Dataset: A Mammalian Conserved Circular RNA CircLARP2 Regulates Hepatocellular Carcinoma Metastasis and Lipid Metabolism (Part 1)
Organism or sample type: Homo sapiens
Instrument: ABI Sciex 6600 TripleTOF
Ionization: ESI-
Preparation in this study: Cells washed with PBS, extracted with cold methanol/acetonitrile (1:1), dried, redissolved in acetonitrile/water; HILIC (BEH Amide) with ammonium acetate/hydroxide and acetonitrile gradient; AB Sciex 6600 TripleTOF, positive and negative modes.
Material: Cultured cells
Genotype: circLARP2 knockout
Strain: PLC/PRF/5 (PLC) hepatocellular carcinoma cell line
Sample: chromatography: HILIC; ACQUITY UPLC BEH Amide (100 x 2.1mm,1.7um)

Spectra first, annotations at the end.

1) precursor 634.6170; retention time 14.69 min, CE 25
223.2071 / 6 C15H27O-, 237.2228 / 13 C16H29O-, 249.2233 / 7 C17H29O-, 263.2388 / 12 C18H31O-, 266.2493 / 2 C17H32NO-, 335.3333 / 9 C23H43O-, 349.3493 / 5 C24H45O-, 352.3603 / 10 C23H46NO-, 353.3447 / 6, 366.3754 / 6 C24H48NO-, 367.3588 / 4 C24H47O2-, 378.3757 / 40 C25H48NO-, 392.3912 / 22 C26H50NO-, 394.3713 / 7 C25H48NO2-, 408.3875 / 3, 586.5988 / 5, 602.5913 / 8 C40H76NO2- loss of CH4O, 604.6058 / 15 C40H78NO2- loss of CH2O, 634.6171 / 100 precursor
2) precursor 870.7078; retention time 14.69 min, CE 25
87.0079 / 4, 89.0236 / 62, 101.0236 / 46, 113.0237 / 26, 119.0343 / 41, 131.0346 / 5 C5H7O4-, 143.0346 / 8 C6H7O4-, 149.0450 / 5, 161.0457 / 8 C6H9O5-, 179.0562 / 19 C6H11O6-, 381.3756 / 7 C25H49O2-, 406.4089 / 6, 662.6488 / 100 C43H84NO3-, 824.7025 / 89 C49H94NO8- loss of CH2O2
3) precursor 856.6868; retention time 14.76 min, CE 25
255.2338 / 7 C16H31O2-, 281.2496 / 100 C18H33O2-, 367.3595 / 31 C24H47O2-, 856.6835 / 18 precursor
4) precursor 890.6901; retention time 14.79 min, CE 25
168.0430 / 6 C4H11NO4P-, 227.2022 / 10 C14H27O2-, 255.2338 / 100 C16H31O2-, 367.3598 / 38 C24H47O2-, 830.6795 / 49
5) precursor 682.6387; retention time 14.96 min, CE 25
267.2358 / 5, 342.8942 / 5, 378.3758 / 9 C25H48NO-, 636.6333 / 100 C41H82NO3- loss of CH2O2
6) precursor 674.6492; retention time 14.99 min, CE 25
78.9313 / 2, 175.1831 / 2, 237.2235 / 15 C16H29O-, 252.9769 / 2, 263.2387 / 10 C18H31O-, 265.2557 / 9, 266.2497 / 3 C17H32NO-, 291.2704 / 7 C20H35O-, 301.9066 / 3, 327.7755 / 2, 347.3340 / 6 C24H43O-, 364.3600 / 7 C24H46NO-, 365.3446 / 6 C24H45O2-, 375.3660 / 9, 390.3757 / 28 C26H48NO-, 392.3911 / 10 C26H50NO-, 393.3754 / 7 C26H49O2-, 406.3693 / 3 C26H48NO2-, 418.4080 / 36 C28H52NO-, 418.7986 / 2, 434.4007 / 4 C28H52NO2-, 590.9500 / 2, 600.1349 / 2, 626.6295 / 7, 628.6094 / 7, 642.6220 / 9 C43H80NO2- loss of CH4O, 644.6383 / 18 C43H82NO2- loss of CH2O, 674.6487 / 100 precursor
7) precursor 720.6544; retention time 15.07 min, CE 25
215.9086 / 4, 263.2392 / 6 C18H31O-, 390.3764 / 7 C26H48NO-, 418.4080 / 14, 642.6269 / 4, 644.6388 / 5 C43H82NO2- loss of C2H4O3, 674.6483 / 100 C44H84NO3- loss of CH2O2, 674.7724 / 6
8) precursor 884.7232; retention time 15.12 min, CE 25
89.0236 / 67, 101.0236 / 49, 113.0238 / 27 C5H5O3-, 119.0344 / 41 C4H7O4-, 131.0348 / 5 C5H7O4-, 143.0344 / 8, 161.0457 / 9 C6H9O5-, 179.0560 / 18 C6H11O6-, 367.3587 / 7 C24H47O2-, 392.3929 / 7, 408.3840 / 5, 420.4258 / 4, 676.6641 / 100 C44H86NO3-, 838.7167 / 100 C50H96NO8- loss of CH2O2
9) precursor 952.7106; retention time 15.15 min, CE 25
112.9850 / 100 C2H2NaO4-, 216.2508 / 7, 369.0888 / 4, 659.5316 / 4, 892.7169 / 4
10) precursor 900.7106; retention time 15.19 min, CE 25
112.9851 / 22, 136.0879 / 9, 263.2649 / 8, 281.2493 / 16 C18H33O2-, 309.2821 / 14, 365.3435 / 59 C24H45O2-, 367.3604 / 18, 393.3745 / 100 C26H49O2-, 445.4059 / 8 C30H53O2-, 570.8577 / 10, 602.9870 / 10, 631.2932 / 9, 707.4081 / 11, 712.4426 / 9, 764.6118 / 11 C46H85O6P-•, 840.6908 / 71
11) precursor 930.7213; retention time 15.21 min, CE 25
237.2272 / 5, 267.2358 / 15, 281.2502 / 100 C18H33O2-, 295.2656 / 10 C19H35O2-, 332.2086 / 5 C16H30NO6-, 381.3741 / 28 C25H49O2-, 489.2901 / 6, 870.7015 / 42
12) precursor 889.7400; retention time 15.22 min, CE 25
78.9578 / 6, 114.0761 / 6, 115.0974 / 6, 115.8463 / 6, 135.1130 / 6, 168.0430 / 16 C4H11NO4P-, 173.8316 / 6, 217.8327 / 8, 233.0778 / 6, 393.4455 / 7, 669.9473 / 6, 829.7211 / 100 C48H98N2O6P- loss of C2H4O2, 861.7372 / 7

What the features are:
1 (634.6170): Ion formula C41H80NO3-; adduct and structure open.
2 (870.7078): Ion formula C50H96NO10-; adduct and structure open. Class: Sphingolipids.
3 (856.6868): Ion formula C49H95NO8P-; adduct and structure open.
4 (890.6901): Ion formula C49H97NO10P-; adduct and structure open.
5 (682.6387): Ion formula C42H84NO5-; adduct and structure open. Class: Sphingolipids.
6 (674.6492): Ion formula C44H84NO3-; adduct and structure open.
7 (720.6544): Ion formula C45H86NO5-; adduct and structure open.
8 (884.7232): Ion formula C51H98NO10-; adduct and structure open.
9 (952.7106): Ion formula C52H99NNaO12-; adduct and structure open. This ion alone may not settle the call.
10 (900.7106): Ion C51H99NO9P-, likely [M+HCOO]- of C50H98NO7P; structure open. Class: Glycerophospholipids.
11 (930.7213): [M+HCOO]- of PC 18:1_25:0, C51H100NO8P (rule-based lipid annotation).
12 (889.7400): Level 3: SM 44:0;O2 | C49H101N2O6P | [M+HCOO]-.
